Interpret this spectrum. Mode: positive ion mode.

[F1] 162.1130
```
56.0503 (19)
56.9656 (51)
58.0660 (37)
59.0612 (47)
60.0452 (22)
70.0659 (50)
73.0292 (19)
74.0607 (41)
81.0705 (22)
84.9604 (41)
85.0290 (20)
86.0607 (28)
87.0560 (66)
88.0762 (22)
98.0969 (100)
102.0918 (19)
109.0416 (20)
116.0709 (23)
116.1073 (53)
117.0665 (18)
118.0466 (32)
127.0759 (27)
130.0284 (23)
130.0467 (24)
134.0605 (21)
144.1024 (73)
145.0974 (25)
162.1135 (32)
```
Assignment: Composition C7H16NO3+; not identified further. Class: Carboxylic acids and derivatives. RT = 40 s.
Peak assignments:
162.1135 C7H16NO3+ precursor
144.1024 C7H14NO2+ (loss of H2O)
127.0759 C7H11O2+ (loss of H2O + NH3)
116.1073 C6H14NO+ (loss of CH2O2)
116.0709 C5H10NO2+ (loss of C2H6O)
102.0918 C5H12NO+ (loss of C2H4O2)
98.0969 C6H12N+ (loss of CH2O2 + H2O)
88.0762 C4H10NO+ (loss of C3H6O2)
86.0607 C4H8NO+ (loss of C3H8O2)
85.0290 C4H5O2+ (loss of C3H11NO)
81.0705 C6H9+ (loss of CH7NO3)
74.0607 C3H8NO+ (loss of C4H8O2)
73.0292 C3H5O2+ (loss of C4H11NO)
70.0659 C4H8N+ (loss of C3H8O3)
60.0452 C2H6NO+
58.0660 C3H8N+
56.0503 C3H6N+

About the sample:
Source given for the study: chemicals
Mass spectrometer: Q Exactive Plus
Dose: 10 uM
Time: 10080 min
Material: phenylacetyl L-glutamine
Setting: Bench surface
Study: Swabbing Project Massive Documents data
Keywords: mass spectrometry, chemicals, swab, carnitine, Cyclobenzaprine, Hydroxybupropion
